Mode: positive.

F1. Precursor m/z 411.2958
87.044 | 10 [C4H7O2+]
89.060 | 100 [C4H9O2+]
103.076 | 41 [C5H11O2+]
115.112 | 23 [C7H15O+]
117.091 | 7 [C6H13O2+]
133.086 | 76
159.138 | 26 [C9H19O2+]
177.112 | 8 [C8H17O4+]
Assignment: Ion C20H43O8+, likely [M+H]+ of C20H42O8; structure open. Likely class: Organooxygen compounds. Estimated probability 0.95. RT = 7.5 min

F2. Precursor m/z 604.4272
83.086 | 8 [C6H11+]
87.044 | 9 [C4H7O2+]
89.060 | 100 [C4H9O2+]
101.096 | 29 [C6H13O+]
117.091 | 12 [C6H13O2+]
131.107 | 4 [C7H15O2+]
133.086 | 18
145.122 | 39 [C8H17O2+]
177.112 | 8 [C8H17O4+]
189.149 | 17 [C10H21O3+]
Assignment: Ion C28H62NO12+, likely [M+NH4]+ of C28H58O12; structure open. Likely class: Organooxygen compounds. Estimated probability 0.99. RT = 7.5 min

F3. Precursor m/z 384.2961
87.044 | 5 [C4H7O2+]
87.081 | 11 [C5H11O+]
89.060 | 71 [C4H9O2+]
101.060 | 7 [C5H9O2+]
101.096 | 5 [C6H13O+]
103.076 | 80 [C5H11O2+]
115.112 | 30 [C7H15O+]
133.086 | 50
145.123 | 12 [C8H17O2+]
147.102 | 18 [C7H15O3+]
151.097 | 12 [C6H15O4+]
159.138 | 100 [C9H19O2+]
177.112 | 16 [C8H17O4+]
191.128 | 7 [C9H19O4+]
217.180 | 6
235.154 | 6
253.165 | 13 [C11H25O6+]
367.270 | 27 [C18H39O7+ loss of NH3]
Assignment: Ion C18H42NO7+, likely [M+NH4]+ of C18H38O7; structure open. Likely class: Organooxygen compounds. Estimated probability 0.99. RT = 7.5 min

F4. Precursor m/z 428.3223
87.044 | 6 [C4H7O2+]
87.081 | 12 [C5H11O+]
89.060 | 84 [C4H9O2+]
101.060 | 9 [C5H9O2+]
103.075 | 89 [C5H11O2+]
115.112 | 26 [C7H15O+]
133.086 | 53
145.122 | 12 [C8H17O2+]
147.102 | 7 [C7H15O3+]
159.138 | 100 [C9H19O2+]
177.112 | 32 [C8H17O4+]
195.123 | 25 [C8H19O5+]
217.180 | 4 [C12H25O3+]
235.154 | 5 [C11H23O5+]
297.191 | 10 [C13H29O7+]
411.296 | 14 [C20H43O8+ loss of NH3]
Assignment: Ion C20H46NO8+, likely [M+NH4]+ of C20H42O8; structure open. Likely class: Organooxygen compounds. Estimated probability 0.99. RT = 7.6 min.
Ranked candidates for C20H42O8 [M+NH4]+: 7% CCC(C)COCCOCCOCCOCCOCCOCCOCCOC | 6% CCCCCOCCOCCOCCOCCOCCOCCOCCOC | 87% not listed

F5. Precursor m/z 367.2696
87.044 | 10 [C4H7O2+]
87.081 | 4 [C5H11O+]
89.060 | 100 [C4H9O2+]
101.060 | 8 [C5H9O2+]
103.076 | 55 [C5H11O2+]
115.112 | 32 [C7H15O+]
117.091 | 8 [C6H13O2+]
131.107 | 7 [C7H15O2+]
133.086 | 57
147.102 | 10 [C7H15O3+]
159.138 | 39 [C9H19O2+]
177.112 | 5 [C8H17O4+]
191.128 | 4 [C9H19O4+]
253.164 | 6 [C11H25O6+]
Assignment: Ion C18H39O7+, likely [M+H]+ of C18H38O7; structure open. Likely class: Organooxygen compounds. Estimated probability 0.99. RT = 7.4 min

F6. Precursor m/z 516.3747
83.086 | 9 [C6H11+]
87.044 | 7 [C4H7O2+]
89.060 | 100 [C4H9O2+]
101.096 | 32 [C6H13O+]
103.075 | 5 [C5H11O2+]
117.091 | 12 [C6H13O2+]
131.107 | 5 [C7H15O2+]
133.086 | 13
145.122 | 42 [C8H17O2+]
177.112 | 6 [C8H17O4+]
189.149 | 22 [C10H21O3+]
Assignment: Ion C24H54NO10+, likely [M+NH4]+ of C24H50O10; structure open. Likely class: Organooxygen compounds. Estimated probability 0.99. RT = 7.4 min.
Ranked candidates for C24H50O10 [M+NH4]+: 22% CCCCOCCOCCOCCOCCOCCOCCOCCOCCOCCOCC | 78% not listed

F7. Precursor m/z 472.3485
87.044 | 12 [C4H7O2+]
89.060 | 100 [C4H9O2+]
103.075 | 27 [C5H11O2+]
115.112 | 28 [C7H15O+]
117.091 | 7 [C6H13O2+]
131.070 | 4 [C6H11O3+]
133.086 | 58
147.102 | 5 [C7H15O3+]
159.138 | 27 [C9H19O2+]
177.112 | 30 [C8H17O4+]
283.175 | 5 [C12H27O7+]
323.207 | 6
341.217 | 7 [C15H33O8+]
455.322 | 6 [C22H47O9+ loss of NH3]
Assignment: Ion C22H50NO9+, likely [M+NH4]+ of C22H46O9; structure open. Likely class: Organooxygen compounds. Estimated probability 0.98. RT = 7.5 min

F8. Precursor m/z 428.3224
87.044 | 8 [C4H7O2+]
89.060 | 100 [C4H9O2+]
103.075 | 50 [C5H11O2+]
115.112 | 40 [C7H15O+]
117.091 | 8 [C6H13O2+]
131.070 | 4 [C6H11O3+]
131.107 | 6 [C7H15O2+]
133.086 | 87
147.102 | 7 [C7H15O3+]
159.138 | 55 [C9H19O2+]
175.133 | 4 [C9H19O3+]
177.112 | 21 [C8H17O4+]
191.128 | 8 [C9H19O4+]
221.139 | 7 [C10H21O5+]
279.181 | 5
297.191 | 11 [C13H29O7+]
411.296 | 16 [C20H43O8+ loss of NH3]
Assignment: Ion C20H46NO8+, likely [M+NH4]+ of C20H42O8; structure open. Likely class: Organooxygen compounds. Estimated probability 0.99. RT = 7.5 min.
Ranked candidates for C20H42O8 [M+NH4]+: 7% CCC(C)COCCOCCOCCOCCOCCOCCOCCOC | 6% CCCCCOCCOCCOCCOCCOCCOCCOCCOC | 87% not listed

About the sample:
Source given for the study: environmental samples
Acquired on: Q Exactive
Study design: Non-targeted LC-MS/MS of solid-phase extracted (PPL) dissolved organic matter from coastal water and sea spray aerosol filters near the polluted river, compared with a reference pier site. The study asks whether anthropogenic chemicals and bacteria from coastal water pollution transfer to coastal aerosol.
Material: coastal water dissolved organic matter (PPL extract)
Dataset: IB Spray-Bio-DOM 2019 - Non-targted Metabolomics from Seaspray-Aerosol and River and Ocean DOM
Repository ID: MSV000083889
